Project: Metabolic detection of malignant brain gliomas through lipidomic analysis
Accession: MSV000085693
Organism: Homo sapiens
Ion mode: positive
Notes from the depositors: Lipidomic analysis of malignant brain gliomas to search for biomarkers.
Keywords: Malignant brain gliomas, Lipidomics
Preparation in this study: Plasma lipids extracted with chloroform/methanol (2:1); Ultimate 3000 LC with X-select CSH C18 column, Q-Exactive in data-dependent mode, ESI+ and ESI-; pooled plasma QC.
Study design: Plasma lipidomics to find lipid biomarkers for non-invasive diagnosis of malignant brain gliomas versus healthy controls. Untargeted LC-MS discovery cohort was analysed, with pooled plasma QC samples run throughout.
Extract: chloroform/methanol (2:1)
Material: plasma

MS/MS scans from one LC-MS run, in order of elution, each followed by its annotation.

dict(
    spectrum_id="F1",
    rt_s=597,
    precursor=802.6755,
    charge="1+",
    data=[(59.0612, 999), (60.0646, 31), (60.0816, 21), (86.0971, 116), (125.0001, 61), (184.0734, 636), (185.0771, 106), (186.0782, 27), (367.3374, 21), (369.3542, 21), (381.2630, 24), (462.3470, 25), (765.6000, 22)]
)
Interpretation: Composition C45H93N3O6P+; not identified further. This ion alone may not settle the call.
Peak assignments: 59.0612 C2H7N2+ | 86.0971 C5H12N+ | 125.0001 C2H6O4P+

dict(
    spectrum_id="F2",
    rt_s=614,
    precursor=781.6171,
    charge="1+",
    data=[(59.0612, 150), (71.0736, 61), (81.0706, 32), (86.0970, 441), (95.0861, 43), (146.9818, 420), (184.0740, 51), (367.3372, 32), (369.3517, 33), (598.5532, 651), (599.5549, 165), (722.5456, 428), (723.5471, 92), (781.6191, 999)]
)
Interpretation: Composition C43H87N2NaO6P+; not identified further. Likely class: Sphingolipids.
Peak assignments: 59.0612 C2H7N2+ | 81.0706 C6H9+ | 86.0970 C5H12N+ | 95.0861 C7H11+ | 722.5456 C40H78NNaO6P+ (C3H9N lost) | 781.6191 C43H87N2NaO6P+ precursor

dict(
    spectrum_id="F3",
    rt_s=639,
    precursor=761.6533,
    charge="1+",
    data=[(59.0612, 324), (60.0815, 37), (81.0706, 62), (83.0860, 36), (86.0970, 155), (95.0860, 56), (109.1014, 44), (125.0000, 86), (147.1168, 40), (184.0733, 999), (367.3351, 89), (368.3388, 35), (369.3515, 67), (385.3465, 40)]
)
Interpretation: Lipid: SM 38:0;O2 (C43H89N2O6P, [M+H]+). Sum composition; the individual chains are not resolved.
Peak assignments: 59.0612 C2H7N2+ | 81.0706 C6H9+ | 86.0970 C5H12N+ | 95.0860 C7H11+ | 109.1014 C8H13+ | 125.0000 C2H6O4P+ | 147.1168 C11H15+

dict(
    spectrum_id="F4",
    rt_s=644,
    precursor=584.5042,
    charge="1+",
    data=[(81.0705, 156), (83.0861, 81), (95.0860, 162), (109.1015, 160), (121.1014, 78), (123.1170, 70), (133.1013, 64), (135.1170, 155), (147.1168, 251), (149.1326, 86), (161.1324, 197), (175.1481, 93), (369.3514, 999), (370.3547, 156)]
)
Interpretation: Ion formula probably C38H66NO3+.
Candidates for C38H62O3 [M+NH4]+, with the chance of each: 0.10 CC(C)=CCCC(C)=CCOC(=O)OC1CCC2(C)C(=CCC3C2CCC2(C)C(C(C)CCCC(C)C)CCC32)C1 | 0.90 other
Peak assignments: 81.0705 C6H9+ | 83.0861 C6H11+ | 95.0860 C7H11+ | 109.1015 C8H13+ | 121.1014 C9H13+ | 123.1170 C9H15+ | 133.1013 C10H13+ | 135.1170 C10H15+ | 147.1168 C11H15+ | 149.1326 C11H17+ | 161.1324 C12H17+ | 175.1481 C13H19+ | 369.3514 C27H45+

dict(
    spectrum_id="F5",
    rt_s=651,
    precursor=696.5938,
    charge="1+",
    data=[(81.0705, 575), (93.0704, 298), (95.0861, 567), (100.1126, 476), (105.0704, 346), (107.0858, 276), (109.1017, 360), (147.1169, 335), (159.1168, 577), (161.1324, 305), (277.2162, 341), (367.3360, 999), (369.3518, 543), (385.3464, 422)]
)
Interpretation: Composition C45H78NO4+; not identified further.
Peak assignments: 81.0705 C6H9+ | 93.0704 C7H9+ | 95.0861 C7H11+ | 105.0704 C8H9+ | 107.0858 C8H11+ | 109.1017 C8H13+ | 147.1169 C11H15+ | 159.1168 C12H15+ | 161.1324 C12H17+ | 277.2162 C18H29O2+ | 367.3360 C27H43+ | 369.3518 C27H45+ | 385.3464 C27H45O+

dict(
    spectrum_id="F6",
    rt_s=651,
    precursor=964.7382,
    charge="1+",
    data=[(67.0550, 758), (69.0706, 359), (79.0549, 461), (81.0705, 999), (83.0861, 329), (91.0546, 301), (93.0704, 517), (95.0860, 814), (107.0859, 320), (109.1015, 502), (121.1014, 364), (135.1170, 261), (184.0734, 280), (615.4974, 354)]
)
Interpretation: Formula C63H94O6 ([M+NH4]+), rings plus double bonds: 17. No structure assigned.
Peak assignments: 67.0550 C5H7+ | 69.0706 C5H9+ | 79.0549 C6H7+ | 81.0705 C6H9+ | 83.0861 C6H11+ | 91.0546 C7H7+ | 93.0704 C7H9+ | 95.0860 C7H11+ | 107.0859 C8H11+ | 109.1015 C8H13+ | 121.1014 C9H13+ | 135.1170 C10H15+

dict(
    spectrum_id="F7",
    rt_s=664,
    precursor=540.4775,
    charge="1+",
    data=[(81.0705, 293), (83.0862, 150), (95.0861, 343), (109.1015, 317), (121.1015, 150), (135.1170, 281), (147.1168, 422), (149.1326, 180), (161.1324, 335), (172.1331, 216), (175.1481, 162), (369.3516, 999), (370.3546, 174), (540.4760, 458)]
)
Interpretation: C36H62NO2+; most likely C36H61NO2 as [M+H]+. No structure assigned.
Candidates for C36H61NO2 [M+H]+, with the chance of each: 0.09 CC(C)CCCC(C)C1CCC2C3CC=C4CC(NCC5(CC(=O)O)CCCCC5)CCC4(C)C3CCC12C (in silico) | 0.06 CC(C)CCCC(C)C1CCC2C3CC=C4CC(OC(=O)CC5(CN)CCCCC5)CCC4(C)C3CCC12C (in silico) | 0.85 other
Peak assignments: 81.0705 C6H9+ | 83.0862 C6H11+ | 95.0861 C7H11+ | 109.1015 C8H13+ | 121.1015 C9H13+ | 135.1170 C10H15+ | 147.1168 C11H15+ | 149.1326 C11H17+ | 161.1324 C12H17+ | 172.1331 C9H18NO2+ | 175.1481 C13H19+ | 369.3516 C27H45+ | 540.4760 C36H62NO2+ precursor

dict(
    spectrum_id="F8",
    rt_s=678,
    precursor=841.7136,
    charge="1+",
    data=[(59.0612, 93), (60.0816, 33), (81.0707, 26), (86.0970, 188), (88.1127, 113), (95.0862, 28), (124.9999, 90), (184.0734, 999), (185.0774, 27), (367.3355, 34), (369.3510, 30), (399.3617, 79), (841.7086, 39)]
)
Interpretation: Lipid: SM 44:2;O2 (C49H97N2O6P, [M+H]+). Only the total of carbons and double bonds is known.
Peak assignments: 59.0612 C2H7N2+ | 86.0970 C5H12N+ | 88.1127 C5H14N+ | 124.9999 C2H6O4P+

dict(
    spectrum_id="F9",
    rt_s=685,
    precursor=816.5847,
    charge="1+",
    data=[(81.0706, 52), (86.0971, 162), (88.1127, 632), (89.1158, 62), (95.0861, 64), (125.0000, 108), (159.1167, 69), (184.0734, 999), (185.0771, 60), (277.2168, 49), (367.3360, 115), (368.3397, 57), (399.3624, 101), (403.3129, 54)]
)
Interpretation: Level 3: PC O-40:8 | C48H82NO7P | [M+H]+.
Peak assignments: 81.0706 C6H9+ | 86.0971 C5H12N+ | 88.1127 C5H14N+ | 95.0861 C7H11+ | 125.0000 C2H6O4P+ | 159.1167 C12H15+ | 277.2168 C18H29O2+ | 367.3360 C27H43+ | 399.3624 C28H47O+

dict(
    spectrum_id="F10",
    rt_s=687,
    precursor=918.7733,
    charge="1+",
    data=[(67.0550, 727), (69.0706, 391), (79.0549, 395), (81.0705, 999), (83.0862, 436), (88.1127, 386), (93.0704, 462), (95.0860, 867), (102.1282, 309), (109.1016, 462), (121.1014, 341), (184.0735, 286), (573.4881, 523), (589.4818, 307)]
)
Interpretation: Composition C56H104NO8+; not identified further.
Peak assignments: 67.0550 C5H7+ | 69.0706 C5H9+ | 79.0549 C6H7+ | 81.0705 C6H9+ | 83.0862 C6H11+ | 93.0704 C7H9+ | 95.0860 C7H11+ | 109.1016 C8H13+ | 121.1014 C9H13+ | 573.4881 C37H65O4+ | 589.4818 C37H65O5+

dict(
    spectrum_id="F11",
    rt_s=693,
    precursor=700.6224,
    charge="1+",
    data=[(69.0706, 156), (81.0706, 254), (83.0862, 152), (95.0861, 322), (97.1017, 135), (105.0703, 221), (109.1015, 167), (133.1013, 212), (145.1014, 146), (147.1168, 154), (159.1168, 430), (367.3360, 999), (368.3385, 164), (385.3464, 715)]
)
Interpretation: C45H82NO4+; most likely C45H78O4 as [M+NH4]+. No structure assigned. Likely class: Steroids and steroid derivatives.
Candidates for C45H78O4 [M+NH4]+, with the chance of each: 0.25 CCCCCCCCC1OC1CCCCCCCC(=O)OC1CCC2(C)C3CCC4(C)C(C(C)CCCC(C)C)CCC4C3CC3OC32C1 | 0.05 CCCCCCC(O)CC=CCCCCCCCC(=O)OC1CC(O)CC2=CCC3C4CCC(C(C)CCCC(C)C)C4(C)CCC3C21C | 0.04 CCCCCCCCCCCCCC1COC(C(=O)OC2CCC3(C)C(=CCC4C3CCC3(C)C(C(C)CCCC(C)C)CCC43)C2)CO1 | 0.66 other
Peak assignments: 69.0706 C5H9+ | 81.0706 C6H9+ | 83.0862 C6H11+ | 95.0861 C7H11+ | 97.1017 C7H13+ | 105.0703 C8H9+ | 109.1015 C8H13+ | 133.1013 C10H13+ | 145.1014 C11H13+ | 147.1168 C11H15+ | 159.1168 C12H15+ | 367.3360 C27H43+ | 385.3464 C27H45O+

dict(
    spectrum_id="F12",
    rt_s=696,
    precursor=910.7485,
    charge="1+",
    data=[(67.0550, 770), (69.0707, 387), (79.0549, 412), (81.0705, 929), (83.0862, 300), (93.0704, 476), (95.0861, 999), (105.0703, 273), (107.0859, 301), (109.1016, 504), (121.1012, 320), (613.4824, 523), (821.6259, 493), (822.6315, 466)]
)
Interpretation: Composition C55H101NNaO7+; not identified further. This ion alone may not settle the call.
Peak assignments: 67.0550 C5H7+ | 69.0707 C5H9+ | 79.0549 C6H7+ | 81.0705 C6H9+ | 83.0862 C6H11+ | 93.0704 C7H9+ | 95.0861 C7H11+ | 105.0703 C8H9+ | 107.0859 C8H11+ | 109.1016 C8H13+ | 121.1012 C9H13+

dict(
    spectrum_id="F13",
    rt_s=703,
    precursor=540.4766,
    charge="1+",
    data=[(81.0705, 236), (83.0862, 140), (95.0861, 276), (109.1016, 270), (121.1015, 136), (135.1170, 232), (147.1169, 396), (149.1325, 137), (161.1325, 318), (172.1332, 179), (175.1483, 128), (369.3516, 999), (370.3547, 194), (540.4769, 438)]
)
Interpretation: C36H62NO2+; most likely C36H61NO2 as [M+H]+. No structure assigned.
Candidates for C36H61NO2 [M+H]+, with the chance of each: 0.09 CC(C)CCCC(C)C1CCC2C3CC=C4CC(NCC5(CC(=O)O)CCCCC5)CCC4(C)C3CCC12C (in silico) | 0.06 CC(C)CCCC(C)C1CCC2C3CC=C4CC(OC(=O)CC5(CN)CCCCC5)CCC4(C)C3CCC12C (in silico) | 0.85 other
Peak assignments: 81.0705 C6H9+ | 83.0862 C6H11+ | 95.0861 C7H11+ | 109.1016 C8H13+ | 121.1015 C9H13+ | 135.1170 C10H15+ | 147.1169 C11H15+ | 149.1325 C11H17+ | 161.1325 C12H17+ | 172.1332 C9H18NO2+ | 175.1483 C13H19+ | 369.3516 C27H45+ | 540.4769 C36H62NO2+ precursor

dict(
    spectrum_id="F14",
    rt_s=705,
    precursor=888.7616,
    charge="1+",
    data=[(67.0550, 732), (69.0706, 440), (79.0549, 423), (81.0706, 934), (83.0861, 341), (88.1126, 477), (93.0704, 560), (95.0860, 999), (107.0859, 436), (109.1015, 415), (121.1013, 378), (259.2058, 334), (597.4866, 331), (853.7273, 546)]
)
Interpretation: Composition C55H102NO7+; not identified further.
Peak assignments: 67.0550 C5H7+ | 69.0706 C5H9+ | 79.0549 C6H7+ | 81.0706 C6H9+ | 83.0861 C6H11+ | 93.0704 C7H9+ | 95.0860 C7H11+ | 107.0859 C8H11+ | 109.1015 C8H13+ | 121.1013 C9H13+ | 259.2058 C18H27O+ | 853.7273 C55H97O6+ (H2O + NH3 lost)

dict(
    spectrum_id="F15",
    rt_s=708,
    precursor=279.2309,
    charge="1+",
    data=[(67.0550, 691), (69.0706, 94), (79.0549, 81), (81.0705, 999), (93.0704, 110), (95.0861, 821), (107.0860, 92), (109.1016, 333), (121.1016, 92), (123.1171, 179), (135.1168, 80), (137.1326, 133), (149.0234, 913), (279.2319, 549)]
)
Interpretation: Composition C18H31O2+; not identified further. Likely class: Fatty Acyls.
Peak assignments: 67.0550 C5H7+ | 69.0706 C5H9+ | 79.0549 C6H7+ | 81.0705 C6H9+ | 93.0704 C7H9+ | 95.0861 C7H11+ | 107.0860 C8H11+ | 109.1016 C8H13+ | 121.1016 C9H13+ | 123.1171 C9H15+ | 135.1168 C10H15+ | 137.1326 C10H17+ | 279.2319 C18H31O2+ precursor

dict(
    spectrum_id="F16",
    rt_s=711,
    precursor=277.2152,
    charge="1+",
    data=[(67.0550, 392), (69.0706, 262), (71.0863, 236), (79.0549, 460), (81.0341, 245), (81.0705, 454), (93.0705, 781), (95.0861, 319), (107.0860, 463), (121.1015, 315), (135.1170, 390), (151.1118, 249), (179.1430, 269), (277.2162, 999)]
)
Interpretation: Composition C18H29O2+; not identified further.
Peak assignments: 67.0550 C5H7+ | 69.0706 C5H9+ | 71.0863 C5H11+ | 79.0549 C6H7+ | 81.0341 C5H5O+ | 81.0705 C6H9+ | 93.0705 C7H9+ | 95.0861 C7H11+ | 107.0860 C8H11+ | 121.1015 C9H13+ | 135.1170 C10H15+ | 151.1118 C10H15O+ | 179.1430 C12H19O+ (C6H10O lost) | 277.2162 C18H29O2+ precursor

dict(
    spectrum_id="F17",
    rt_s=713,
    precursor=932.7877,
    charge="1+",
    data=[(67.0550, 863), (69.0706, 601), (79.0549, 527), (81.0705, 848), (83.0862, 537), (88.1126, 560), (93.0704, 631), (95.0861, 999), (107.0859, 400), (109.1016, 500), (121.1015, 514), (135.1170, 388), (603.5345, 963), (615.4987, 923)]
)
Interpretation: Composition C57H106NO8+; not identified further. Likely class: Glycerolipids.
Peak assignments: 67.0550 C5H7+ | 69.0706 C5H9+ | 79.0549 C6H7+ | 81.0705 C6H9+ | 83.0862 C6H11+ | 93.0704 C7H9+ | 95.0861 C7H11+ | 107.0859 C8H11+ | 109.1016 C8H13+ | 121.1015 C9H13+ | 135.1170 C10H15+ | 603.5345 C39H71O4+ | 615.4987 C39H67O5+

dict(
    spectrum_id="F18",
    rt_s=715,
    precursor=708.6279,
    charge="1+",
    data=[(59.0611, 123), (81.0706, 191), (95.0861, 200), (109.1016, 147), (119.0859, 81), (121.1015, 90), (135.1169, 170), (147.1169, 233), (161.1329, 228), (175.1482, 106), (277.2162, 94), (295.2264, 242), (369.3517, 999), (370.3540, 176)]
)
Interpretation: C47H82NO3+; most likely C47H78O3 as [M+NH4]+. No structure assigned. Likely class: Steroids and steroid derivatives.
Peak assignments: 81.0706 C6H9+ | 95.0861 C7H11+ | 109.1016 C8H13+ | 119.0859 C9H11+ | 121.1015 C9H13+ | 135.1169 C10H15+ | 147.1169 C11H15+ | 161.1329 C12H17+ | 175.1482 C13H19+ | 277.2162 C18H29O2+ | 295.2264 C18H31O3+ | 369.3517 C27H45+

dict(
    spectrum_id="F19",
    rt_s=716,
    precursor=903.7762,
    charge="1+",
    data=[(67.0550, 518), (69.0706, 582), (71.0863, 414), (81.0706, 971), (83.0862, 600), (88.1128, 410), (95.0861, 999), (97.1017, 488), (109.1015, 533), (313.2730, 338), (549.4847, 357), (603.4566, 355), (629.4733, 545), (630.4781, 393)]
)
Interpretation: Composition C55H103N2O7+; not identified further. This ion alone may not settle the call.
Peak assignments: 67.0550 C5H7+ | 69.0706 C5H9+ | 71.0863 C5H11+ | 81.0706 C6H9+ | 83.0862 C6H11+ | 88.1128 C5H14N+ | 95.0861 C7H11+ | 97.1017 C7H13+ | 109.1015 C8H13+ | 313.2730 C19H37O3+ | 549.4847 C30H65N2O6+

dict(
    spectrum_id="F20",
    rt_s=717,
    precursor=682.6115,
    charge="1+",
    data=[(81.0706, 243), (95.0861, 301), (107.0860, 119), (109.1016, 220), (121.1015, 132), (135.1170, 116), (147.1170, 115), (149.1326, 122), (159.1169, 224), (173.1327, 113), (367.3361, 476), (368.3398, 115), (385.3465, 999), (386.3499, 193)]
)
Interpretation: C45H80NO3+; most likely C45H76O3 as [M+NH4]+. No structure assigned. Likely class: Steroids and steroid derivatives.
Peak assignments: 81.0706 C6H9+ | 95.0861 C7H11+ | 107.0860 C8H11+ | 109.1016 C8H13+ | 121.1015 C9H13+ | 135.1170 C10H15+ | 147.1170 C11H15+ | 149.1326 C11H17+ | 159.1169 C12H15+ | 173.1327 C13H17+ | 367.3361 C27H43+ | 385.3465 C27H45O+

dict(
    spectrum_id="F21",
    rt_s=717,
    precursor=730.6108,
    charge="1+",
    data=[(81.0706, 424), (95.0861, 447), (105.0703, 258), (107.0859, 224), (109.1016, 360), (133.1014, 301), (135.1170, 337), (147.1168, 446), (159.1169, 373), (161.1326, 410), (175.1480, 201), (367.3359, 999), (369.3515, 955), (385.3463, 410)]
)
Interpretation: Composition C47H81NNaO3+; not identified further. This ion alone may not settle the call.
Peak assignments: 81.0706 C6H9+ | 95.0861 C7H11+ | 105.0703 C8H9+ | 107.0859 C8H11+ | 109.1016 C8H13+ | 133.1014 C10H13+ | 135.1170 C10H15+ | 147.1168 C11H15+ | 159.1169 C12H15+ | 161.1326 C12H17+ | 175.1480 C13H19+

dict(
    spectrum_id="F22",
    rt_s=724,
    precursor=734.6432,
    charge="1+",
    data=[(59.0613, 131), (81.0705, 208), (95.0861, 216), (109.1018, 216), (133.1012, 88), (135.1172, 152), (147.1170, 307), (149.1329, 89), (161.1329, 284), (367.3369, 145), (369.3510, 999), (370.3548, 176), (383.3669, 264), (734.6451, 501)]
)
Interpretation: C49H84NO3+; most likely C49H80O3 as [M+NH4]+. No structure assigned. Likely class: Steroids and steroid derivatives.
Candidates for C49H80O3 [M+NH4]+, with the chance of each: 0.22 CCCCCc1oc(C=CCCCCCCCCC(=O)OC2CCC3(C)C(=CCC4C3CCC3(C)C(C(C)CCCC(C)C)CCC43)C2)c(C)c1C | 0.78 other
Peak assignments: 81.0705 C6H9+ | 95.0861 C7H11+ | 109.1018 C8H13+ | 133.1012 C10H13+ | 135.1172 C10H15+ | 147.1170 C11H15+ | 149.1329 C11H17+ | 161.1329 C12H17+ | 367.3369 C27H43+ | 369.3510 C27H45+ | 383.3669 C28H47+ | 734.6451 C49H84NO3+ precursor

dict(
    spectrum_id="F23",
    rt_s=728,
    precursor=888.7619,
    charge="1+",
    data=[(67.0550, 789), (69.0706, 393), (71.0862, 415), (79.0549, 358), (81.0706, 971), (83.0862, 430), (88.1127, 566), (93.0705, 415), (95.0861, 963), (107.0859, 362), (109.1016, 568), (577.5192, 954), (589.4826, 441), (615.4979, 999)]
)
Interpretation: Composition C55H102NO7+; not identified further.
Peak assignments: 67.0550 C5H7+ | 69.0706 C5H9+ | 71.0862 C5H11+ | 79.0549 C6H7+ | 81.0706 C6H9+ | 83.0862 C6H11+ | 93.0705 C7H9+ | 95.0861 C7H11+ | 107.0859 C8H11+ | 109.1016 C8H13+ | 577.5192 C37H69O4+ | 589.4826 C37H65O5+ | 615.4979 C39H67O5+

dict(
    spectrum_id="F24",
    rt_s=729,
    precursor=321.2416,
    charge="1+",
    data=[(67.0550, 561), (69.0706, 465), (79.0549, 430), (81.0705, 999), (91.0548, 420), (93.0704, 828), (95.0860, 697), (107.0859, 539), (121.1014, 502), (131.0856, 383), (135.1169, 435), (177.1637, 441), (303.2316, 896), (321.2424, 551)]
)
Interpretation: Composition C20H33O3+; not identified further.
Peak assignments: 67.0550 C5H7+ | 69.0706 C5H9+ | 79.0549 C6H7+ | 81.0705 C6H9+ | 91.0548 C7H7+ | 93.0704 C7H9+ | 95.0860 C7H11+ | 107.0859 C8H11+ | 121.1014 C9H13+ | 131.0856 C10H11+ | 135.1169 C10H15+ | 177.1637 C13H21+ | 303.2316 C20H31O2+ (H2O lost) | 321.2424 C20H33O3+ precursor

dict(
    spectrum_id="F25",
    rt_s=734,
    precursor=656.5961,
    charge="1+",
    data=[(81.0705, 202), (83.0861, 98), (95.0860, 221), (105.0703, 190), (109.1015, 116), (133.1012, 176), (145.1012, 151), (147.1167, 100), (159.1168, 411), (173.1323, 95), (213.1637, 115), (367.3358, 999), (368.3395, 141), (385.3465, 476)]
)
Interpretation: C43H78NO3+; most likely C43H74O3 as [M+NH4]+. No structure assigned. Likely class: Steroids and steroid derivatives.
Candidates for C43H74O3 [M+NH4]+, with the chance of each: 0.16 CCCCCCC=CCCCCCCCC(=O)OC1CC(O)CC2=CCC3C4CCC(C(C)CCCC(C)C)C4(C)CCC3C21C | 0.10 CCCCCCC=CCCCCCCCC(=O)OC1CCC2(C)C3CCC4(C)C(C(C)CCCC(C)C)CCC4C3CC3OC32C1 (in silico) | 0.74 other
Peak assignments: 81.0705 C6H9+ | 83.0861 C6H11+ | 95.0860 C7H11+ | 105.0703 C8H9+ | 109.1015 C8H13+ | 133.1012 C10H13+ | 145.1012 C11H13+ | 147.1167 C11H15+ | 159.1168 C12H15+ | 173.1323 C13H17+ | 213.1637 C16H21+ | 367.3358 C27H43+ | 385.3465 C27H45O+

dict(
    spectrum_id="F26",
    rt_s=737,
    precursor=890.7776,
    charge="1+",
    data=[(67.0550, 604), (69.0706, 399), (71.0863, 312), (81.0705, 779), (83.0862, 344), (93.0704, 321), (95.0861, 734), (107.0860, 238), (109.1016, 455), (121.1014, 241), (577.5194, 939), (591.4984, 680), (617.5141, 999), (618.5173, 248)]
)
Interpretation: C55H104NO7+; most likely C55H100O7 as [M+NH4]+. No structure assigned. Likely class: Glycerolipids.
Peak assignments: 67.0550 C5H7+ | 69.0706 C5H9+ | 71.0863 C5H11+ | 81.0705 C6H9+ | 83.0862 C6H11+ | 93.0704 C7H9+ | 95.0861 C7H11+ | 107.0860 C8H11+ | 109.1016 C8H13+ | 121.1014 C9H13+ | 577.5194 C37H69O4+ | 591.4984 C37H67O5+ | 617.5141 C39H69O5+

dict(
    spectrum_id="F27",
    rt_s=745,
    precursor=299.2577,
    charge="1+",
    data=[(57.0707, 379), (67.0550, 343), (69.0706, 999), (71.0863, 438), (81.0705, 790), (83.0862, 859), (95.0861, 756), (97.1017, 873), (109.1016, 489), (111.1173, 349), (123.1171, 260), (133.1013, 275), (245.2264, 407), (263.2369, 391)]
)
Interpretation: Composition C18H35O3+; not identified further.
Peak assignments: 57.0707 C4H9+ | 67.0550 C5H7+ | 69.0706 C5H9+ | 71.0863 C5H11+ | 81.0705 C6H9+ | 83.0862 C6H11+ | 95.0861 C7H11+ | 97.1017 C7H13+ | 109.1016 C8H13+ | 111.1173 C8H15+ | 123.1171 C9H15+ | 133.1013 C10H13+ | 245.2264 C18H29+ (3 H2O lost) | 263.2369 C18H31O+ (2 H2O lost)

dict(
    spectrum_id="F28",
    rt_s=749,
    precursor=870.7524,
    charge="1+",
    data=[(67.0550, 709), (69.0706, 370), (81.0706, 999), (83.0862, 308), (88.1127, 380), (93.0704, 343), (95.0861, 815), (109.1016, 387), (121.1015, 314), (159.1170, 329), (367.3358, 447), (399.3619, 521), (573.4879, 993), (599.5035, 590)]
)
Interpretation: Composition C55H100NO6+; not identified further.
Peak assignments: 67.0550 C5H7+ | 69.0706 C5H9+ | 81.0706 C6H9+ | 83.0862 C6H11+ | 93.0704 C7H9+ | 95.0861 C7H11+ | 109.1016 C8H13+ | 121.1015 C9H13+ | 159.1170 C12H15+ | 367.3358 C27H43+ | 399.3619 C28H47O+ | 573.4879 C37H65O4+ | 599.5035 C39H67O4+

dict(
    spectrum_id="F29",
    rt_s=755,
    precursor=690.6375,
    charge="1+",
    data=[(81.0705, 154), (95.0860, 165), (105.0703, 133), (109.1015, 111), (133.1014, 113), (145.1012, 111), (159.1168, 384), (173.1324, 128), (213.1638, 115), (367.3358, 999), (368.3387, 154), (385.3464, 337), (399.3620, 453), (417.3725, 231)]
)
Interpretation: C44H84NO4+; most likely C44H80O4 as [M+NH4]+. No structure assigned. Likely class: Steroids and steroid derivatives.
Peak assignments: 81.0705 C6H9+ | 95.0860 C7H11+ | 105.0703 C8H9+ | 109.1015 C8H13+ | 133.1014 C10H13+ | 145.1012 C11H13+ | 159.1168 C12H15+ | 173.1324 C13H17+ | 213.1638 C16H21+ | 367.3358 C27H43+ | 417.3725 C28H49O2+

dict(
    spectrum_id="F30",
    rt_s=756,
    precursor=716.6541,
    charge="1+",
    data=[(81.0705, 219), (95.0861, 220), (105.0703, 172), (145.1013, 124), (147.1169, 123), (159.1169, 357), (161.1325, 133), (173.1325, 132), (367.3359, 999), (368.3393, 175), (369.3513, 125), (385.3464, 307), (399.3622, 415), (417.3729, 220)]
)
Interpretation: C46H86NO4+; most likely C46H82O4 as [M+NH4]+. No structure assigned. Likely class: Steroids and steroid derivatives.
Peak assignments: 81.0705 C6H9+ | 95.0861 C7H11+ | 105.0703 C8H9+ | 145.1013 C11H13+ | 147.1169 C11H15+ | 159.1169 C12H15+ | 161.1325 C12H17+ | 173.1325 C13H17+ | 367.3359 C27H43+ | 369.3513 C27H45+ | 385.3464 C27H45O+ | 399.3622 C28H47O+ | 417.3729 C28H49O2+
